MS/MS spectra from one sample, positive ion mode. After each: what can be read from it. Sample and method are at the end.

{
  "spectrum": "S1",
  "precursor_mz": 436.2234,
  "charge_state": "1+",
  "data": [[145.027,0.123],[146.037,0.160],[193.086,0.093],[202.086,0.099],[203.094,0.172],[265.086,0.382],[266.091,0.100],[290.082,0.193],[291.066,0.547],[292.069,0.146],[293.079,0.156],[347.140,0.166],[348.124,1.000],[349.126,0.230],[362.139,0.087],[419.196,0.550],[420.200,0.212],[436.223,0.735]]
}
Peaks explained: 419.196 C25H27N2O4+, 348.124 C21H18NO4+, 291.066 C18H11O4+. Ion C25H30N3O4+, likely [M+H]+ of C25H29N3O4; structure open. It comes off at 3.7 min.
Candidates for C25H29N3O4 [M+H]+, with the chance of each: 0.28 Cadabicine, O=C1C=Cc2ccc(O)c(c2)Oc2ccc(cc2)C=CC(=O)NCCCNCCCCN1; 0.08 O=C1C=Cc2ccc(cc2)Oc2cc(ccc2O)C=CC(=O)NCCCNCCCCN1 (in silico); 0.64 none of these

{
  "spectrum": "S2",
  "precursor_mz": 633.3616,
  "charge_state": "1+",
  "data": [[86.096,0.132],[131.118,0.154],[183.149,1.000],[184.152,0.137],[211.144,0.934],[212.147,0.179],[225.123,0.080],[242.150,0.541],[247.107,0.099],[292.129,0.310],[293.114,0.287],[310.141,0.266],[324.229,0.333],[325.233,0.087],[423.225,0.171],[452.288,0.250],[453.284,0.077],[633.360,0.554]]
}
Fragments: 423.225 C20H31N4O6+, 324.229 C17H30N3O3+, 292.129 C14H18N3O4+, 242.150 C11H20N3O3+, 211.144 C11H19N2O2+, 183.149 C10H19N2O+. Ion C31H49N6O8+, likely [M+H]+ of C31H48N6O8; structure open. It comes off at 4.0 min.

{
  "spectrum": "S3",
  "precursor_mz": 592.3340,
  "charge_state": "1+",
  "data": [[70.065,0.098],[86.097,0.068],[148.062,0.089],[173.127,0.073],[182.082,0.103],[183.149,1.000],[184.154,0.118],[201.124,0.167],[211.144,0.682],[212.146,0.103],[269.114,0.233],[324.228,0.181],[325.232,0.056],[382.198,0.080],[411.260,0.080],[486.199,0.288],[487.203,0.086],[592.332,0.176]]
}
Assigned ions: 211.144 C11H19N2O2+, 183.149 C10H19N2O+. Ion C29H46N5O8+, likely [M+H]+ of C29H45N5O8; structure open. It comes off at 4.0 min.
Candidates for C29H45N5O8 [M+H]+, with the chance of each: 0.10 CC(C)CC(NC(=O)C1CCCN1)C(=O)NC(CC(C)C)C(=O)NC(CO)C(=O)NC(Cc1ccc(O)cc1)C(=O)O (in silico); 0.06 CCC(C)C(NC(=O)C1CCCN1)C(=O)NC(CC(C)C)C(=O)NC(CO)C(=O)NC(Cc1ccc(O)cc1)C(=O)O (in silico); 0.04 Gluten exorphin C, CCC(C)C(NC(=O)C1CCCN1C(=O)C(N)Cc1ccc(O)cc1)C(=O)NC(CO)C(=O)NC(CC(C)C)C(=O)O; 0.80 none of these

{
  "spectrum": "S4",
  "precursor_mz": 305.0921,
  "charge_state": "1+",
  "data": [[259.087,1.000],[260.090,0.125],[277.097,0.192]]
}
Fragments: 277.097 C17H13N2O2+, 259.087 C17H11N2O+. Ion C18H13N2O3+, likely [M+H]+ of C18H12N2O3; structure open. It comes off at 4.2 min.
Candidates for C18H12N2O3 [M+H]+, with the chance of each: 0.47 O=C(O)c1cc2c([nH]c3ccccc32)c(-c2ccc(O)cc2)n1; 0.13 O=C(O)c1cc2c([nH]c3ccccc32)c(-c2cccc(O)c2)n1; 0.05 6-phenoxy-9H-pyrido[3,4-b]indole-3-carboxylic acid, O=C(O)c1cc2c(cn1)[nH]c1ccc(Oc3ccccc3)cc12; 0.35 none of these

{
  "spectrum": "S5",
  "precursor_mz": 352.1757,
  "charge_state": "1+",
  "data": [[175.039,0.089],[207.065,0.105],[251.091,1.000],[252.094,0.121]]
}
The ion is C18H26NO6+. It comes off at 4.2 min.

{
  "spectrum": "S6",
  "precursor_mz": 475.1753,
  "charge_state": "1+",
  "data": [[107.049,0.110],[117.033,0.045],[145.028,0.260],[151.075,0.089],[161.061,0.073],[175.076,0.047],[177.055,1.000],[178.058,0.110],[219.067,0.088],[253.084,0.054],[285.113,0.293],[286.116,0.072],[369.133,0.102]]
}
Peaks explained: 369.133 C21H21O6+, 285.113 C17H17O4+, 177.055 C10H9O3+, 151.075 C9H11O2+, 145.028 C9H5O2+, 107.049 C7H7O+. Ion C28H27O7+, likely [M+H]+ of C28H26O7; structure open. Likely class: Diarylheptanoids. It comes off at 5.6 min.
Candidates for C28H26O7 [M+H]+, with the chance of each: 0.48 COc1cc(C=CC(=O)C(Cc2ccc(O)cc2)C(=O)C=Cc2ccc(O)c(OC)c2)ccc1O; 0.04 COc1cc(C=CC(=O)CC(=O)C=Cc2ccc(O)c(OCCc3ccccc3O)c2)ccc1O; 0.03 COc1cc(C=CC(=O)CC(=O)C=Cc2ccc(OCc3ccc(O)cc3)c(OC)c2)ccc1O (in silico); 0.45 none of these

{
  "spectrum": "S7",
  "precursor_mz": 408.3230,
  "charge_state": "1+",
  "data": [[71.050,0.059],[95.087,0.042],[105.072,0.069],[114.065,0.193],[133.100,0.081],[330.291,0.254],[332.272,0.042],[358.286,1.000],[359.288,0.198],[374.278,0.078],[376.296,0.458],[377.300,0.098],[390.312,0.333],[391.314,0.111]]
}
Peaks explained: 376.296 C22H38N3O2+, 358.286 C22H36N3O+. Ion C23H42N3O3+, likely [M+H]+ of C23H41N3O3; structure open. It comes off at 6.3 min.

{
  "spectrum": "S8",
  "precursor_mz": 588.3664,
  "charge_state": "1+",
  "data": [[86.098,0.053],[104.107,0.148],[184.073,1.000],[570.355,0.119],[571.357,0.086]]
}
Fragment formulas: 570.355 C30H53NO7P+, 184.073 C5H15NO4P+, 104.107 C5H14NO+. Ion C30H55NO8P+, likely [M+H]+ of C30H54NO8P; structure open. It comes off at 6.5 min.

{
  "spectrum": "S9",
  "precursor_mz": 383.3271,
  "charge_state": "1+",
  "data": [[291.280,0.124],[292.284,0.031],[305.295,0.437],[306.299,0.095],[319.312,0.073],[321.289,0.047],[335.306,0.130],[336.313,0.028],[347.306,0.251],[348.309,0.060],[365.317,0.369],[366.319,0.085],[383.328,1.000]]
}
Assigned ions: 365.317 C22H41N2O2+, 347.306 C22H39N2O+, 335.306 C21H39N2O+, 305.295 C20H37N2+. Ion C22H43N2O3+, likely [M+H]+ of C22H42N2O3; structure open. It comes off at 6.6 min.

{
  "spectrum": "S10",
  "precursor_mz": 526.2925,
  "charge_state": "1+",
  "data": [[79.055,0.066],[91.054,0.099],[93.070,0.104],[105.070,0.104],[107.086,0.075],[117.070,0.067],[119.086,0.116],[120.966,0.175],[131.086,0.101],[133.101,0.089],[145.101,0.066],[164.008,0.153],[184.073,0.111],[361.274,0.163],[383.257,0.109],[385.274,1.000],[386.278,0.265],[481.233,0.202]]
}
Peaks explained: 385.274 C25H37O3+, 361.274 C23H37O3+, 119.086 C9H11+. The ion is C27H45NO7P+. It comes off at 6.8 min.

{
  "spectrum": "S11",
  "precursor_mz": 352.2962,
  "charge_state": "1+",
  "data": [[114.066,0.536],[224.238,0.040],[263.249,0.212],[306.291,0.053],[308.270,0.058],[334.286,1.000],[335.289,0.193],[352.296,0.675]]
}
Assigned ions: 334.286 C20H36N3O+, 308.270 C18H34N3O+, 306.291 C19H36N3+, 263.249 C17H31N2+, 224.238 C15H30N+, 114.066 C4H8N3O+. Ion C20H38N3O2+, likely [M+H]+ of C20H37N3O2; structure open. It comes off at 7.0 min.

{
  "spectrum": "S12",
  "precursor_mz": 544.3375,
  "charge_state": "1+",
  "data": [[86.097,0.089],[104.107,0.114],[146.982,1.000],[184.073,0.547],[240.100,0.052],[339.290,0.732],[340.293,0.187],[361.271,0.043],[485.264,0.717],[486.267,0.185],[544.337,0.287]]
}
Main product ions: 485.264 C23H43NaO7P+, 339.290 C21H39O3+, 146.982 C2H5NaO4P+, 104.107 C5H14NO+. The ion is C26H52NNaO7P+. It comes off at 7.1 min.

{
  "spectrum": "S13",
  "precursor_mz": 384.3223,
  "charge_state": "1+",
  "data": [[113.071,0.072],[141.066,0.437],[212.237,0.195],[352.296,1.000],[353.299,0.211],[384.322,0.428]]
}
The ion is C21H42N3O3+. Another ion of the same compound would help confirm this. It comes off at 7.2 min.

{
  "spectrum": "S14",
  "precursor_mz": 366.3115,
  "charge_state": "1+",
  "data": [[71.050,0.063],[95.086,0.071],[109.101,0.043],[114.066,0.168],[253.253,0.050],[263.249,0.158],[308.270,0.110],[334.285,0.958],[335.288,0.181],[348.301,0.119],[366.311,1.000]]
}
Best ion formula, uncertain: C21H40N3O2+. It comes off at 7.4 min.

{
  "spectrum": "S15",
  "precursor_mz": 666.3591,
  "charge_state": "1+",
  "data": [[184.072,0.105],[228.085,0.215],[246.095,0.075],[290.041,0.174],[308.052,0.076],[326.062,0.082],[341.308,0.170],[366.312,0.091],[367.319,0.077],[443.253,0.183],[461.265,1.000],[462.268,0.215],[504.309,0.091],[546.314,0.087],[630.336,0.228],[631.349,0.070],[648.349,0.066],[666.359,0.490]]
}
Assigned ions: 648.349 C29H56NNaO11P+, 504.309 C25H47NO7P+, 443.253 C21H41NaO6P+, 367.319 C21H44NaO3+, 246.095 C8H17NNaO6+, 228.085 C8H15NNaO5+. Ion C29H58NNaO12P+, likely [M+Na]+ of C29H58NO12P; structure open. It comes off at 7.4 min.
Candidates for C29H58NO12P [M+Na]+, with the chance of each: 0.11 CCCCCCCCCCCCCCCCCC(=O)OCC(O)COP(=O)(O)OCCNCC1(O)OCC(O)C(O)C1O; 0.05 CCCCCCCCCCCCCCCCCC(=O)OCC(O)COP(=O)(O)OCCNC1OC(CO)C(O)C(O)C1O (in silico); 0.04 CCCCCCCCCCCCCCCCCC(=O)OC(CO)COP(=O)(O)OCCNCC1(O)OCC(O)C(O)C1O; 0.80 none of these

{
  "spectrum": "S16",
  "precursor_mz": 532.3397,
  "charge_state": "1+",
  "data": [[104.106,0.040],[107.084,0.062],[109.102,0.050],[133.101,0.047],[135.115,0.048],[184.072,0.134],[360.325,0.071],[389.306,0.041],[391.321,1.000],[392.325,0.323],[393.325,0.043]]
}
Fragment formulas: 391.321 C25H43O3+, 360.325 C24H42NO+, 184.072 C5H15NO4P+, 109.102 C8H13+. The ion is C27H51NO7P+. It comes off at 7.6 min.

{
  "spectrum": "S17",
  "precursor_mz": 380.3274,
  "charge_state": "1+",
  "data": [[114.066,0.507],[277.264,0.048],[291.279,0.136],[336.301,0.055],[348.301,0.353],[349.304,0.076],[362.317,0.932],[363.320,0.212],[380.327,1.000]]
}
Peaks explained: 362.317 C22H40N3O+, 348.301 C21H38N3O+, 336.301 C20H38N3O+, 291.279 C19H35N2+, 277.264 C18H33N2+, 114.066 C4H8N3O+. Ion C22H42N3O2+, likely [M+H]+ of C22H41N3O2; structure open. It comes off at 7.7 min.

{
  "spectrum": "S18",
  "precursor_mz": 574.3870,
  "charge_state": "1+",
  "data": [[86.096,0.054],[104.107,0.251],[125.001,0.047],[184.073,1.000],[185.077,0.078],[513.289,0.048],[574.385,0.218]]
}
Fragment formulas: 184.073 C5H15NO4P+, 104.107 C5H14NO+, 86.096 C5H12N+. Ion C30H57NO7P+, likely [M+H]+ of C30H56NO7P; structure open. It comes off at 7.7 min.

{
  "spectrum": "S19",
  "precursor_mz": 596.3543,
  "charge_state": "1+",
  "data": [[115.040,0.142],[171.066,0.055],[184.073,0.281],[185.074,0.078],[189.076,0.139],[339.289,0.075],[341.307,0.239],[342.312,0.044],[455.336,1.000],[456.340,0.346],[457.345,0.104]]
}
Fragments: 455.336 C26H47O6+, 339.289 C21H39O3+, 189.076 C8H13O5+, 184.073 C5H15NO4P+, 115.040 C5H7O3+. The ion is C28H55NO10P+. It comes off at 7.8 min.

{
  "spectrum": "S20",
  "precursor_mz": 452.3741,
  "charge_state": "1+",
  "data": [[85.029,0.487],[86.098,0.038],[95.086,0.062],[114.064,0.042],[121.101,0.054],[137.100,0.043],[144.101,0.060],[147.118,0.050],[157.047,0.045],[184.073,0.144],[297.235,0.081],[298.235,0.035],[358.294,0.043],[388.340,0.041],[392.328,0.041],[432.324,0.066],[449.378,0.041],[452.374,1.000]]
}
The ion is C27H50NO4+. It comes off at 7.9 min.

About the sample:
Source given for the study: food metagenome
MS platform: maXis
Preparation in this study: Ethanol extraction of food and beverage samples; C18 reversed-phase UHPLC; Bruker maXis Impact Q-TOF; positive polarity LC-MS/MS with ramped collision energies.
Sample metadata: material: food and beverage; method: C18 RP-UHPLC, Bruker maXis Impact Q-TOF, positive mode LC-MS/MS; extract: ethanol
Dataset: Global Foodomics dataset 3500
Keywords: food
Repository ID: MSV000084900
